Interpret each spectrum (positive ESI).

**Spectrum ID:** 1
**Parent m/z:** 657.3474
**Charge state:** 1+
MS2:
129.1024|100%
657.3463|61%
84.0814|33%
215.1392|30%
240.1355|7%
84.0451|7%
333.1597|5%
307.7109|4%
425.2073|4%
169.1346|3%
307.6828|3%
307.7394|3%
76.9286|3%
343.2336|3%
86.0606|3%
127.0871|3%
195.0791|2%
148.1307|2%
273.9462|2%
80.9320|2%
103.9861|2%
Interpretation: No confident match or formula. Eluted at 81 s.

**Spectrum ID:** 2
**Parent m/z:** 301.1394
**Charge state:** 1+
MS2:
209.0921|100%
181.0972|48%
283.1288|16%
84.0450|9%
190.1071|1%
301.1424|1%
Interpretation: C13H21N2O6+; most likely C13H20N2O6 as [M+H]+. No structure assigned. Eluted at 83 s.
Fragment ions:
m/z 84.0450 C4H6NO+
m/z 181.0972 C9H13N2O2+
m/z 209.0921 C10H13N2O3+
m/z 283.1288 C13H19N2O5+
m/z 301.1424 C13H21N2O6+ (precursor)
Possible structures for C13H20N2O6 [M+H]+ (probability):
O=C1CCC(C(=O)N2CCCC2C(=O)OCC(O)CO)N1 (in silico) (0.07)
COC(=O)C(C)CC(NC(=O)C1CCC(=O)N1)C(=O)OC (0.07)
CCOC(=O)CC(C)C(NC(=O)C1CCC(=O)N1)C(=O)O (0.04)
other (0.82)

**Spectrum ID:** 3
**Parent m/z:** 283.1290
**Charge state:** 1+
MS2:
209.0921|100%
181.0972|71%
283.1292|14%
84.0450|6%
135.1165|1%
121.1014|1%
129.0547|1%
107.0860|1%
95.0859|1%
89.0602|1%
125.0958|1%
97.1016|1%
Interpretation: The ion is C13H19N2O5+. Likely class: Carboxylic acids and derivatives. Eluted at 84 s.
Fragment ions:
m/z 84.0450 C4H6NO+
m/z 181.0972 C9H13N2O2+
m/z 209.0921 C10H13N2O3+
m/z 283.1292 C13H19N2O5+ (precursor)

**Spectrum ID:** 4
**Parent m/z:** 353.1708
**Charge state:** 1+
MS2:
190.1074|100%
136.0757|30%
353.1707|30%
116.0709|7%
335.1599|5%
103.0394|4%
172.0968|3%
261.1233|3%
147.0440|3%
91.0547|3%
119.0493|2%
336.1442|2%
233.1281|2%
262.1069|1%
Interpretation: C17H25N2O6+; most likely C17H24N2O6 as [M+H]+. No structure assigned. Likely class: Carboxylic acids and derivatives. Eluted at 84 s.
Fragment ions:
m/z 103.0394 C4H7O3+
m/z 116.0709 C5H10NO2+
m/z 136.0757 C8H10NO+
m/z 190.1074 C8H16NO4+
m/z 335.1599 C17H23N2O5+
m/z 353.1707 C17H25N2O6+ (precursor)
Possible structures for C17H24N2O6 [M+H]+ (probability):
NC(Cc1ccc(O)cc1)C(=O)N1CCCC1C(=O)OCC(O)CO (in silico) (0.22)
other (0.78)

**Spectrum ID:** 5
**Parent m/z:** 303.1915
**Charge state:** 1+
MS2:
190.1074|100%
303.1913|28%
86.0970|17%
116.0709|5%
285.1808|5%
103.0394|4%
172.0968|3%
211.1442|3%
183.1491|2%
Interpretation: C14H27N2O5+; most likely C14H26N2O5 as [M+H]+. No structure assigned. Likely class: Carboxylic acids and derivatives. Eluted at 85 s.
Fragment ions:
m/z 86.0970 C5H12N+
m/z 116.0709 C5H10NO2+
m/z 190.1074 C8H16NO4+
m/z 285.1808 C14H25N2O4+
m/z 303.1913 C14H27N2O5+ (precursor)
Possible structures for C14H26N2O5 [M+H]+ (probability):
CCC(C)C(N)C(=O)N1CCCC1C(=O)OCC(O)CO (in silico) (0.09)
CC(C)CC(N)C(=O)N1CCCC1C(=O)OCC(O)CO (in silico) (0.09)
other (0.82)

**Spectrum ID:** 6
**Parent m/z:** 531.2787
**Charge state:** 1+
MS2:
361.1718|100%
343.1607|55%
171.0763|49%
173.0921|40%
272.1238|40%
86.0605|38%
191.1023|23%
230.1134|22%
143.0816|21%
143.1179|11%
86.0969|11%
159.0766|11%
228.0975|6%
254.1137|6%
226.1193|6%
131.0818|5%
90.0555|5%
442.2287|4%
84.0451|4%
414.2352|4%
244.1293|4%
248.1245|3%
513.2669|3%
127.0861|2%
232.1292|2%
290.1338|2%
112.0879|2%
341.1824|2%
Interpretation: C22H39N6O9+; most likely C22H38N6O9 as [M+H]+. No structure assigned. Likely class: Carboxylic acids and derivatives. Eluted at 87 s.
Fragment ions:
m/z 86.0605 C4H8NO+
m/z 86.0969 C5H12N+
m/z 90.0555 C3H8NO2+
m/z 131.0818 C5H11N2O2+
m/z 143.0816 C6H11N2O2+
m/z 143.1179 C7H15N2O+
m/z 159.0766 C6H11N2O3+
m/z 171.0763 C7H11N2O3+
m/z 173.0921 C7H13N2O3+
m/z 191.1023 C7H15N2O4+
m/z 226.1193 C10H16N3O3+
m/z 228.0975 C9H14N3O4+
m/z 230.1134 C9H16N3O4+
m/z 254.1137 C11H16N3O4+
m/z 272.1238 C11H18N3O5+
m/z 343.1607 C14H23N4O6+
m/z 361.1718 C14H25N4O7+

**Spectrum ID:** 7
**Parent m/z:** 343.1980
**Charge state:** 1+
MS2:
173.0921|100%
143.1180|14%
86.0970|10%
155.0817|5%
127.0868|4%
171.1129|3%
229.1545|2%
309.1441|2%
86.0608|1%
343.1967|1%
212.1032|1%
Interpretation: C15H27N4O5+; most likely C15H26N4O5 as [M+H]+. No structure assigned. Likely class: Polypeptides. Eluted at 88 s.
Fragment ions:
m/z 86.0970 C5H12N+
m/z 143.1180 C7H15N2O+
m/z 155.0817 C7H11N2O2+
m/z 173.0921 C7H13N2O3+
m/z 343.1967 C15H27N4O5+ (precursor)
Possible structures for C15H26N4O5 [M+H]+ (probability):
CC(C)CC(NC(=O)CN)C(=O)N1CCCC1C(=O)NCC(=O)O (in silico) (0.09)
CCC(C)C(NC(=O)CN)C(=O)N1CCCC1C(=O)NCC(=O)O (in silico) (0.03)
other (0.88)

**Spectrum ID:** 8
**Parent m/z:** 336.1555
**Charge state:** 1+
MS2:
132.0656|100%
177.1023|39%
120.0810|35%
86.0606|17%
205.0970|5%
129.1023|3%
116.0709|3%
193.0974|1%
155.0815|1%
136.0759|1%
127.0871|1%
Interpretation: C16H22N3O5+; most likely C16H21N3O5 as [M+H]+. No structure assigned. Likely class: Carboxylic acids and derivatives. Eluted at 90 s.
Fragment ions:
m/z 86.0606 C4H8NO+
m/z 120.0810 C8H10N+
m/z 132.0656 C5H10NO3+
m/z 177.1023 C10H13N2O+
m/z 205.0970 C11H13N2O2+
Possible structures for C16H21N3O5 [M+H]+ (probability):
NCC(=O)NC(Cc1ccccc1)C(=O)N1CC(O)CC1C(=O)O (in silico) (0.13)
NC(Cc1ccccc1)C(=O)NCC(=O)N1CC(O)CC1C(=O)O (in silico) (0.08)
other (0.79)

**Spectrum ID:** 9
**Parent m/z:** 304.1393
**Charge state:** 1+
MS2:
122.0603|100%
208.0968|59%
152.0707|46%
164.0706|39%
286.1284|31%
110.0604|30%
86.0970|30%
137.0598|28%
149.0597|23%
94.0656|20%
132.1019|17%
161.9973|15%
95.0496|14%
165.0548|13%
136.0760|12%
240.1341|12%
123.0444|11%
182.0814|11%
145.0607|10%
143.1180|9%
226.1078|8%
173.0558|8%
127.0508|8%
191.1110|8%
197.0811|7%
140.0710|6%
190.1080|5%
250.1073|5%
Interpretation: The ion is C13H22NO7+. Eluted at 94 s.
Fragment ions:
m/z 86.0970 C5H12N+
m/z 94.0656 C6H8N+
m/z 95.0496 C6H7O+
m/z 110.0604 C6H8NO+
m/z 122.0603 C7H8NO+
m/z 123.0444 C7H7O2+
m/z 132.1019 C6H14NO2+
m/z 136.0760 C8H10NO+
m/z 137.0598 C8H9O2+
m/z 140.0710 C7H10NO2+
m/z 149.0597 C9H9O2+
m/z 152.0707 C8H10NO2+
m/z 164.0706 C9H10NO2+
m/z 165.0548 C9H9O3+
m/z 182.0814 C9H12NO3+
m/z 190.1080 C8H16NO4+
m/z 197.0811 C10H13O4+
m/z 208.0968 C11H14NO3+
m/z 226.1078 C11H16NO4+
m/z 250.1073 C13H16NO4+
m/z 286.1284 C13H20NO6+

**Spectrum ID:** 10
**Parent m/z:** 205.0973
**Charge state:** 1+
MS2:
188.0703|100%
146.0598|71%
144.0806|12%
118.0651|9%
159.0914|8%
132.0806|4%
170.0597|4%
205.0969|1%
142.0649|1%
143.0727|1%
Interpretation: Tryptophan, C11H12N2O2, [M+H]+, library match (level 2). SMILES NC(Cc1c[nH]c2ccccc12)C(=O)O Alternative with the same formula: O=C(O)CNCc1c[nH]c2ccccc12. Belongs to Organoheterocyclic compounds / Indoles and derivatives. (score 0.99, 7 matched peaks). Eluted at 97 s.
Fragment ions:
m/z 118.0651 C8H8N+
m/z 132.0806 C9H10N+
m/z 142.0649 C10H8N+
m/z 144.0806 C10H10N+
m/z 146.0598 C9H8NO+
m/z 159.0914 C10H11N2+
m/z 170.0597 C11H8NO+
m/z 188.0703 C11H10NO2+
m/z 205.0969 C11H13N2O2+ (precursor)

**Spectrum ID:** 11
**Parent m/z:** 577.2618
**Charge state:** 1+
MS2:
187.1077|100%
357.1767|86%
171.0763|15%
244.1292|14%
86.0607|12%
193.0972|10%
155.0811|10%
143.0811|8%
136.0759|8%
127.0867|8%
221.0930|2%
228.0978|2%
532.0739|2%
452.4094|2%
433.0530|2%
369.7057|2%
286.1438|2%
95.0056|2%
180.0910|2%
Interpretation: C26H37N6O9+; most likely C26H36N6O9 as [M+H]+. No structure assigned. Likely class: Carboxylic acids and derivatives. Eluted at 99 s.
Fragment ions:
m/z 86.0607 C4H8NO+
m/z 127.0867 C6H11N2O+
m/z 136.0759 C8H10NO+
m/z 143.0811 C6H11N2O2+
m/z 155.0811 C7H11N2O2+
m/z 171.0763 C7H11N2O3+
m/z 187.1077 C8H15N2O3+
m/z 193.0972 C10H13N2O2+
m/z 244.1292 C10H18N3O4+
m/z 357.1767 C15H25N4O6+
Possible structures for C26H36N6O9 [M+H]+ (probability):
CC(NC(=O)C1CCCN1C(=O)CNC(=O)C1CC(O)CN1C(=O)C(Cc1ccc(O)cc1)NC(=O)CN)C(=O)O (in silico) (0.16)
other (0.84)

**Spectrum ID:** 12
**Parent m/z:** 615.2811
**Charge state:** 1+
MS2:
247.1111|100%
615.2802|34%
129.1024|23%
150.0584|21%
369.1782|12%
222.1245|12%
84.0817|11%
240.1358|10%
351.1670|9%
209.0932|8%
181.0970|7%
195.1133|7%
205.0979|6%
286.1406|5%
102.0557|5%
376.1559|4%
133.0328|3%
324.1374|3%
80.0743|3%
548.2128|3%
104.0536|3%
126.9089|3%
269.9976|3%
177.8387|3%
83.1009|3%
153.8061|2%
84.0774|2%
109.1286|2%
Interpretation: C26H43N6O9S+; most likely C26H42N6O9S as [M+H]+. No structure assigned. Likely class: Polypeptides. Eluted at 100 s.
Fragment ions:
m/z 84.0817 C5H10N+
m/z 102.0557 C4H8NO2+
m/z 129.1024 C6H13N2O+
m/z 150.0584 C5H12NO2S+
m/z 181.0970 C9H13N2O2+
m/z 195.1133 C10H15N2O2+
m/z 205.0979 C11H13N2O2+
m/z 209.0932 C10H13N2O3+
m/z 222.1245 C11H16N3O2+
m/z 286.1406 C12H20N3O5+
m/z 351.1670 C16H23N4O5+
m/z 369.1782 C16H25N4O6+
m/z 615.2802 C26H43N6O9S+ (precursor)
Possible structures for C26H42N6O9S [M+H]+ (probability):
CSCCC(NC(=O)C1CCCN1C(=O)C(CCC(=O)O)NC(=O)C(CCCCN)NC(=O)C1CCC(=O)N1)C(=O)O (in silico) (0.23)
other (0.77)

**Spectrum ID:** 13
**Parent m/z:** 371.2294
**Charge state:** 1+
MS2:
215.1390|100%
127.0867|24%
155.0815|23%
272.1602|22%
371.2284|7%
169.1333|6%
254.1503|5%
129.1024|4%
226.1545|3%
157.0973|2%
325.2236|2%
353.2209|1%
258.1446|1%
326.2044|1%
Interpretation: C17H31N4O5+; most likely C17H30N4O5 as [M+H]+. No structure assigned. Likely class: Polypeptides. Eluted at 101 s.
Fragment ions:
m/z 127.0867 C6H11N2O+
m/z 155.0815 C7H11N2O2+
m/z 169.1333 C9H17N2O+
m/z 215.1390 C10H19N2O3+
m/z 254.1503 C12H20N3O3+
m/z 272.1602 C12H22N3O4+
m/z 371.2284 C17H31N4O5+ (precursor)
Possible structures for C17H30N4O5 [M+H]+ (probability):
CC(C)C(N)C(=O)NCC(=O)N1CCCC1C(=O)NC(C(=O)O)C(C)C (in silico) (0.22)
other (0.78)

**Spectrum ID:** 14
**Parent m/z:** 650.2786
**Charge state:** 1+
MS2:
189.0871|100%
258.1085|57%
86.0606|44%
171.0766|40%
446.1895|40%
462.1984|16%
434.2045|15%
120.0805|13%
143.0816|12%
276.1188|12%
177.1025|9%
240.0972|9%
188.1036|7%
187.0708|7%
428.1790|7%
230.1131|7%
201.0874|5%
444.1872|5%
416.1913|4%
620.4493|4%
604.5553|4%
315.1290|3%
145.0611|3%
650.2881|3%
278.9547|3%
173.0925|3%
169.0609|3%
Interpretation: C28H40N7O11+; most likely C28H39N7O11 as [M+H]+. No structure assigned. Likely class: Carboxylic acids and derivatives. Eluted at 103 s.
Fragment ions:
m/z 86.0606 C4H8NO+
m/z 120.0805 C8H10N+
m/z 143.0816 C6H11N2O2+
m/z 171.0766 C7H11N2O3+
m/z 177.1025 C10H13N2O+
m/z 187.0708 C7H11N2O4+
m/z 188.1036 C7H14N3O3+
m/z 189.0871 C7H13N2O4+
m/z 201.0874 C8H13N2O4+
m/z 230.1131 C9H16N3O4+
m/z 258.1085 C10H16N3O5+
m/z 276.1188 C10H18N3O6+
m/z 428.1790 C17H26N5O8+
m/z 434.2045 C20H28N5O6+
m/z 446.1895 C17H28N5O9+

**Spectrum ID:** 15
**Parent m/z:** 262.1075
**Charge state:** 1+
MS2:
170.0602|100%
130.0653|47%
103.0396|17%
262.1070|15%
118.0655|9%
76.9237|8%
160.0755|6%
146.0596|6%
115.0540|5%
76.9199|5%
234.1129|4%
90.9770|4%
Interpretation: The ion is C14H16NO4+. Likely class: Indoles and derivatives. Eluted at 105 s.
Fragment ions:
m/z 103.0396 C4H7O3+
m/z 115.0540 C9H7+
m/z 118.0655 C8H8N+
m/z 130.0653 C9H8N+
m/z 146.0596 C9H8NO+
m/z 160.0755 C10H10NO+
m/z 170.0602 C11H8NO+
m/z 234.1129 C13H16NO3+
m/z 262.1070 C14H16NO4+ (precursor)

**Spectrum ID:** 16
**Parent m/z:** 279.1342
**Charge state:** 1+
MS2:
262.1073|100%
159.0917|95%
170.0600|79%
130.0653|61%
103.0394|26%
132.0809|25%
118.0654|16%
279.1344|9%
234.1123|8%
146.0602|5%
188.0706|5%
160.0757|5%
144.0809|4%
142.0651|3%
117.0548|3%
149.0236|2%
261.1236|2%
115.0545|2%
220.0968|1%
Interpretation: C14H19N2O4+; most likely C14H18N2O4 as [M+H]+. No structure assigned. Likely class: Carboxylic acids and derivatives. Eluted at 105 s.
Fragment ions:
m/z 103.0394 C4H7O3+
m/z 118.0654 C8H8N+
m/z 130.0653 C9H8N+
m/z 132.0809 C9H10N+
m/z 146.0602 C9H8NO+
m/z 159.0917 C10H11N2+
m/z 160.0757 C10H10NO+
m/z 170.0600 C11H8NO+
m/z 188.0706 C11H10NO2+
m/z 234.1123 C13H16NO3+
m/z 262.1073 C14H16NO4+
m/z 279.1344 C14H19N2O4+ (precursor)
Possible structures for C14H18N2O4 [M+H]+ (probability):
NC(Cc1c[nH]c2ccccc12)C(=O)OCC(O)CO (in silico) (0.15)
other (0.85)

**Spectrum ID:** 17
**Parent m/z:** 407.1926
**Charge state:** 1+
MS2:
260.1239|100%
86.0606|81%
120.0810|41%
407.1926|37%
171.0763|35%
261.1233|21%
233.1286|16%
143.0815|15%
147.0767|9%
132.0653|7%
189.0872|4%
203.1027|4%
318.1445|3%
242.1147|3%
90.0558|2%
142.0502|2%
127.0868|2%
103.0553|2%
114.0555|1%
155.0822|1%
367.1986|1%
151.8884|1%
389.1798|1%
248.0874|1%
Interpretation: C19H27N4O6+; most likely C19H26N4O6 as [M+H]+. No structure assigned. Likely class: Carboxylic acids and derivatives. Eluted at 108 s.
Fragment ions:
m/z 86.0606 C4H8NO+
m/z 120.0810 C8H10N+
m/z 132.0653 C5H10NO3+
m/z 143.0815 C6H11N2O2+
m/z 147.0767 C5H11N2O3+
m/z 171.0763 C7H11N2O3+
m/z 189.0872 C7H13N2O4+
m/z 233.1286 C13H17N2O2+
m/z 260.1239 C10H18N3O5+
m/z 261.1233 C14H17N2O3+
m/z 407.1926 C19H27N4O6+ (precursor)
Possible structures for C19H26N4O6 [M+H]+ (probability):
CC(NC(=O)CNC(=O)C1CC(O)CN1C(=O)C(N)Cc1ccccc1)C(=O)O (in silico) (0.20)
other (0.80)

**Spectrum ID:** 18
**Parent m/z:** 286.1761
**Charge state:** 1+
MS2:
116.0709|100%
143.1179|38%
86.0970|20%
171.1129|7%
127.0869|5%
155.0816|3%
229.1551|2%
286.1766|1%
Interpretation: C13H24N3O4+; most likely C13H23N3O4 as [M+H]+. No structure assigned. Likely class: Carboxylic acids and derivatives. Eluted at 109 s.
Fragment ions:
m/z 86.0970 C5H12N+
m/z 116.0709 C5H10NO2+
m/z 127.0869 C6H11N2O+
m/z 143.1179 C7H15N2O+
m/z 171.1129 C8H15N2O2+
m/z 286.1766 C13H24N3O4+ (precursor)
Possible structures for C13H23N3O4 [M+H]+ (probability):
Gly-Leu-Pro, CC(C)CC(NC(=O)CN)C(=O)N1CCCC1C(=O)O (0.14)
Ala-Val-Pro, CC(N)C(=O)NC(C(=O)N1CCCC1C(=O)O)C(C)C (0.09)
Gly-Ile-Pro, CCC(C)C(NC(=O)CN)C(=O)N1CCCC1C(=O)O (0.06)
CC(C)CC(N)C(=O)NCC(=O)N1CCCC1C(=O)O (0.06)
Val-Ala-Pro, CC(NC(=O)C(N)C(C)C)C(=O)N1CCCC1C(=O)O (0.03)
other (0.62)

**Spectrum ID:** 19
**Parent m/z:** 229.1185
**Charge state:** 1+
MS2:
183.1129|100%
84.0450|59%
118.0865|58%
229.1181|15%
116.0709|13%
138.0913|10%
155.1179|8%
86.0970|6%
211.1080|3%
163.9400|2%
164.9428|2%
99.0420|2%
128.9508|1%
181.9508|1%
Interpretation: [M+H]+ of C10H16N2O4. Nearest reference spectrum Pyroglutamylvaline, C(NC(=O)C1CCC(=O)N1)(C(=O)O)C(C)C; the fit is partial, so an isomer is as likely. (Organic acids and derivatives / Carboxylic acids and derivatives). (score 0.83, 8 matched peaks). Eluted at 109 s.
Fragment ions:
m/z 84.0450 C4H6NO+
m/z 86.0970 C5H12N+
m/z 116.0709 C5H10NO2+
m/z 118.0865 C5H12NO2+
m/z 138.0913 C8H12NO+
m/z 155.1179 C8H15N2O+
m/z 183.1129 C9H15N2O2+
m/z 211.1080 C10H15N2O3+
m/z 229.1181 C10H17N2O4+ (precursor)

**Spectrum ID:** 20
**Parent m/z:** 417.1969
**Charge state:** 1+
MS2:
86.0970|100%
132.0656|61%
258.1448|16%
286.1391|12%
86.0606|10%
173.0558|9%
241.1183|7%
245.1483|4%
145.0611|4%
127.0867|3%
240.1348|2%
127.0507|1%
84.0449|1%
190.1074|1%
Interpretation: C17H29N4O8+; most likely C17H28N4O8 as [M+H]+. No structure assigned. Likely class: Carboxylic acids and derivatives. Eluted at 112 s.
Fragment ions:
m/z 86.0606 C4H8NO+
m/z 86.0970 C5H12N+
m/z 132.0656 C5H10NO3+
m/z 145.0611 C5H9N2O3+
m/z 173.0558 C6H9N2O4+
m/z 241.1183 C11H17N2O4+
m/z 258.1448 C11H20N3O4+
m/z 286.1391 C12H20N3O5+
Possible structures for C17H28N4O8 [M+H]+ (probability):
CCC(C)C(NC(=O)C(CC(=O)O)NC(=O)CN)C(=O)N1CC(O)CC1C(=O)O (in silico) (0.07)
CC(C)CC(NC(=O)CNC(=O)C(N)CC(=O)O)C(=O)N1CC(O)CC1C(=O)O (in silico) (0.07)
CCC(C)C(NC(=O)CNC(=O)C(N)CC(=O)O)C(=O)N1CC(O)CC1C(=O)O (in silico) (0.04)
other (0.82)

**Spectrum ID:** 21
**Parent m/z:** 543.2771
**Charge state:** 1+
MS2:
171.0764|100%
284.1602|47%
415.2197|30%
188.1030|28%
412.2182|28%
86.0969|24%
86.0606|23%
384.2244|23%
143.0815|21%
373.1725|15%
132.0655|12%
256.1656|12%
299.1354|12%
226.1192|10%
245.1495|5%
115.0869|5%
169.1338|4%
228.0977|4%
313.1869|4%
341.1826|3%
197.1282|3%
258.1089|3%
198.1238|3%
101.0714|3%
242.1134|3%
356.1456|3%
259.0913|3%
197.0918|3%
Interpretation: C23H39N6O9+; most likely C23H38N6O9 as [M+H]+. No structure assigned. Eluted at 119 s.
Fragment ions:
m/z 86.0606 C4H8NO+
m/z 86.0969 C5H12N+
m/z 115.0869 C5H11N2O+
m/z 132.0655 C5H10NO3+
m/z 143.0815 C6H11N2O2+
m/z 169.1338 C9H17N2O+
m/z 171.0764 C7H11N2O3+
m/z 188.1030 C7H14N3O3+
m/z 226.1192 C10H16N3O3+
m/z 245.1495 C11H21N2O4+
m/z 256.1656 C12H22N3O3+
m/z 284.1602 C13H22N3O4+
m/z 299.1354 C12H19N4O5+
m/z 373.1725 C15H25N4O7+
m/z 415.2197 C18H31N4O7+

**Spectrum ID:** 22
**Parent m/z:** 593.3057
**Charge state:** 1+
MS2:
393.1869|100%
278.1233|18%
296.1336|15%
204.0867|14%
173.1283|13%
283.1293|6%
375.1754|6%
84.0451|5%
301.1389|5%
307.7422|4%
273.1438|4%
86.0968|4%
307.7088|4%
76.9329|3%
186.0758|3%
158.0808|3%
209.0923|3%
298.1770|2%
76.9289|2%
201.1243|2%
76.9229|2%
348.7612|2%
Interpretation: No annotation. Eluted at 120 s.

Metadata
Organism: Pseudomonas sp.
Acquired on: Q-Exactive
Study design: Non-targeted MS/MS screening of three Pseudomonas isolates from agricultural soils that produce surfactant molecules. Cultures of each strain were analysed, apparently at different conditions or extraction types, alongside blanks and a QC.
Sample: strain: SVMP4
Data set: Non-targted MS/MS Natural Product Screening of Pseudomonas strains
Keywords: Natural Product Discovery, Pseudomonas, MS/MS
Repository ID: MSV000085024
